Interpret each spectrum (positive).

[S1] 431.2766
431.2769 100 C24H40NaO5+ (precursor)
314.7724 2
287.2230 1 C16H31O4+ (C8H9NaO lost)
226.9521 6
210.1481 1
158.9640 8
121.0647 8 C8H9O+
105.0700 23 C8H9+
90.9767 14
85.0285 8 C4H5O2+
Interpretation: cholic acid, CC(CCC(=O)O)C1CCC2C3C(O)CC4CC(O)CCC4(C)C3CC(O)C12C or a close isomer (C24H40O5, [M+Na]+). This ion alone may not settle the call. Retention 5.0 min.

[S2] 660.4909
524.2691 11
177.1121 14 C8H17O4+
133.0858 61 C6H13O3+
104.1071 58
89.0598 100 C4H9O2+
87.0442 11 C4H7O2+
86.0965 14
85.1011 15 C6H13+
71.0859 37 C5H11+
57.0704 14 C4H9+
Interpretation: Composition C32H70NO12+; not identified further. Retention 6.4 min.

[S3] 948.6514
466.3148 34 C26H44NO6+
430.2956 40 C26H40NO4+
412.2854 60 C26H38NO3+
129.1020 42 C6H13N2O+
120.0810 38 C8H10N+
110.0715 94 C5H8N3+
86.0966 100 C5H12N+
84.0810 52 C5H10N+
72.0811 62 C4H10N+
70.0655 72 C4H8N+
Interpretation: glycocholic acid, CC(CCC(=O)NCC(=O)O)C1CCC2C3C(O)CC4CC(O)CCC4(C)C3CC(O)C12C or a close isomer (C26H43NO6, [2M+NH4]+). This ion alone may not settle the call. Retention 4.5 min.

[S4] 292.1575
292.1583 44 C13H26NO4S+ (precursor)
275.1302 63 C13H23O4S+ (NH3 lost)
153.1274 100 C10H17O+ (C3H9NO3S lost)
135.1171 87 C10H15+ (C3H11NO4S lost)
122.0268 26 C3H8NO2S+ (C10H18O2 lost)
119.0854 20 C9H11+ (C4H15NO4S lost)
109.1015 20 C8H13+ (C5H13NO4S lost)
107.0856 19 C8H11+ (C5H15NO4S lost)
97.0647 19 C6H9O+ (C7H17NO3S lost)
69.0704 51 C5H9+
Interpretation: Ion C13H26NO4S+, likely [M+H]+ of C13H25NO4S; structure open. Retention 3.9 min.
Structure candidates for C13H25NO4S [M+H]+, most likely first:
CCCCCCCC(CC(=O)O)SCC(N)C(=O)O (in silico) (0.17)
something else (0.83)

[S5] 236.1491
213.9227 30
201.1123 92 C10H17O4+ (H2O + NH3 lost)
190.9535 32
183.1010 46 C10H15O3+ (2 H2O + NH3 lost)
172.9430 23
165.0908 47 C10H13O2+ (H9NO3 lost)
137.0961 100 C9H13O+ (CH9NO4 lost)
120.0810 21
119.0855 48 C9H11+ (CH11NO5 lost)
84.9597 22
Interpretation: Composition C10H22NO5+; not identified further. Retention 2.8 min.

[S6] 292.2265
292.2267 100 C18H30NO2+ (precursor)
247.2247 2
246.2215 22 C17H28N+ (CH2O2 lost)
193.2108 1
97.9814 1
95.0854 2 C7H11+ (C11H19NO2 lost)
81.0701 2 C6H9+
Interpretation: Composition C18H30NO2+; not identified further. Retention 4.1 min.

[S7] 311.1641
237.1122 5
209.1175 8 C12H17O3+ (C8H6 lost)
175.1118 5 C12H15O+ (C8H8O2 lost)
158.1046 3
157.1013 43 C12H13+ (C8H10O3 lost)
142.0779 11 C11H10+•
131.0855 32 C10H11+ (C10H12O3 lost)
120.0526 5
119.0492 100 C8H7O+ (C12H16O2 lost)
105.0699 13 C8H9+
Interpretation: Best ion formula, uncertain: C20H23O3+. This ion alone may not settle the call. Retention 5.2 min.

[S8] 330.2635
330.2637 28 C18H36NO4+ (precursor)
271.1908 4 C15H27O4+ (C3H9N lost)
237.9082 4
220.9349 10
158.9645 3
157.1023 9
131.0856 5 C10H11+ (C8H25NO4 lost)
90.9767 30
85.0285 100 C4H5O2+
60.0813 12 C3H10N+
Interpretation: Fragments are those of a acylcarnitine. Mass fits CAR 11:0, C18H35NO4, as [M+H]+. Retention 5.1 min.

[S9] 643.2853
643.2856 67 C29H49NaO12P+ (precursor)
463.2208 94 C23H37NaO6P+ (C6H12O6 lost)
401.2660 17
283.0184 100 C6H13NaO9P+
265.0081 41 C6H11NaO8P+
203.0530 23 C6H12NaO6+
176.9924 35 C3H7NaO5P+
95.0854 18 C7H11+
81.0700 27 C6H9+
67.0544 11 C5H7+
Interpretation: Lipid LPI 20:4 (C29H49O12P, [M+Na]+); chains and positions are not fixed. Retention 5.9 min.

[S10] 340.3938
340.3941 100 C23H50N+ (precursor)
187.2243 4
186.2217 94 C12H28N+ (C11H22 lost)
166.0533 3
90.9767 2
80.9481 2
57.0704 10 C4H9+
Interpretation: Composition C23H50N+; not identified further. Retention 7.4 min.
Structure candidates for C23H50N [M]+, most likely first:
decyl-dimethyl-undecylazanium, CCCCCCCCCCC[N+](C)(C)CCCCCCCCCC (0.30)
decyl-dimethyl-undecan-2-ylazanium, CCCCCCCCCC[N+](C)(C)C(C)CCCCCCCCC (0.03)
something else (0.67)

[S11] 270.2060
270.2062 7 C15H28NO3+ (precursor)
198.1492 32 C11H20NO2+ (C4H8O lost)
190.9153 2
152.1436 3
140.0687 2
135.0031 2
83.0855 2
81.0703 2
75.0433 1
73.0651 100 C4H9O+ (C11H19NO2 lost)
Interpretation: Best ion formula, uncertain: C15H28NO3+. Retention 3.0 min.

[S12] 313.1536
313.1581 10 C18H21N2O3+ (precursor)
266.9104 13
248.9002 17
238.9159 7
220.9057 9
210.9206 3
192.9115 9
166.0861 9 C9H12NO2+ (*NC(Cc1ccccc1)C(=O)O)
120.0808 100 C8H10N+ phenylalanine immonium
84.9599 9
Interpretation: Phe-Phe, C18H20N2O3, [M+H]+, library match (level 2). SMILES NC(Cc1ccccc1)C(=O)NC(Cc1ccccc1)C(=O)O. Retention 2.9 min.

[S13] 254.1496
254.1498 68 C12H20N3O3+ (precursor)
208.1443 2 C11H18N3O+ (CH2O2 lost)
167.0296 3
157.0809 3
156.0769 100 C6H10N3O2+ (*NC(Cc1c[nH]cn1)C(=O)O)
149.0187 2
111.0745 2
110.0713 79 C5H8N3+ histidine immonium
95.0605 4 C5H7N2+ (C7H13NO3 lost)
80.9480 7
Interpretation: [M+H]+ of C12H19N3O3; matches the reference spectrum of CCCCCC(=O)NC(Cc1c[nH]cn1)C(=O)O. No standard was run, so an isomer is possible. Retention 0.4 min.

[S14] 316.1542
316.1543 100 C18H22NO4+ (precursor)
271.1522 5
270.1485 42 C17H20NO2+ (CH2O2 lost)
250.9388 4
224.1437 17 C16H18N+ (C2H4O4 lost)
149.0600 18 C9H9O2+ (C9H13NO2 lost)
122.0964 4 C8H12N+ (C10H10O4 lost)
105.0336 4 C7H5O+
102.0912 6 C5H12NO+
99.0806 4 C6H11O+
Interpretation: Ion C18H22NO4+, likely [M+H]+ of C18H21NO4; structure open. Class: Carboxylic acids and derivatives. Retention 2.9 min.
Structure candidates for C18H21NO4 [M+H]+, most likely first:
CC1(C)CC(=O)C(=CNC(Cc2ccccc2)C(=O)O)C(=O)C1 (0.25)
something else (0.75)

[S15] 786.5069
645.4836 2
186.0777 3
185.0770 15
184.0734 100 C5H15NO4P+
164.0084 6
124.9998 5 C2H6O4P+
120.9661 6
87.0998 2
86.0965 12 C5H12N+
60.0812 3
Interpretation: Formula only (level 4): ion C45H73NO8P+; adduct uncertain. Retention 8.6 min.

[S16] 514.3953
497.3657 8
215.2010 7 C13H27O2+
177.1126 13 C8H17O4+
133.0860 50 C6H13O3+
117.0911 8 C6H13O2+
89.0598 100 C4H9O2+
85.1013 21 C6H13+
73.0650 6 C4H9O+
71.0859 32 C5H11+
57.0704 14 C4H9+
Interpretation: Ion C25H56NO9+, likely [M+NH4]+ of C25H52O9; structure open. Class: Organooxygen compounds. Retention 6.0 min.
Structure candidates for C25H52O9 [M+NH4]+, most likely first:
CCCCCCCCCOCCOCCOCCOCCOCCOCCOCCOCCO (0.46)
CC(C)CCCCCCOCCOCCOCCOCCOCCOCCOCCOCCO (in silico) (0.03)
something else (0.51)

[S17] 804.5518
622.4849 1
621.4864 5
185.0769 2
184.0734 100 C5H15NO4P+
146.9819 14
124.9997 5 C2H6O4P+
104.1068 1
95.0856 2
86.0965 20 C5H12N+
60.0812 2
Interpretation: Ion C46H79NO8P+, likely [M+H]+ of C46H78NO8P; structure open. Retention 8.1 min.

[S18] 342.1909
342.1922 100 C17H28NO6+ (precursor)
181.0846 8
163.0759 32 C10H11O2+ (C7H17NO4 lost)
135.0808 37 C9H11O+
117.0700 37 C9H9+
93.0701 12 C7H9+
91.0539 9 C7H7+
85.0284 70 C4H5O2+
82.9451 8
60.0812 26 C3H10N+
Interpretation: Fragments are those of a acylcarnitine. Mass fits CAR 10:3;O2, C17H27NO6, as [M+H]+. Only the carbons, unsaturation and extra oxygens of the chain are known. Retention 2.8 min.

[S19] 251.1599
251.1600 51 C10H23N2O5+ (precursor)
234.1334 12 C10H20NO5+ (NH3 lost)
233.1498 16 C10H21N2O4+ (H2O lost)
216.1234 34 C10H18NO4+ (H2O + NH3 lost)
215.1393 25 C10H19N2O3+ (2 H2O lost)
198.1124 37 C10H16NO3+ (2 H2O + NH3 lost)
191.0766 49
191.0403 39
72.0811 100 C4H10N+ (C6H13NO5 lost)
70.0654 13 C4H8N+ (C6H15NO5 lost)
Interpretation: Ion C10H23N2O5+, likely [M+H]+ of C10H22N2O5; structure open. Class: Organooxygen compounds. Retention 0.2 min.
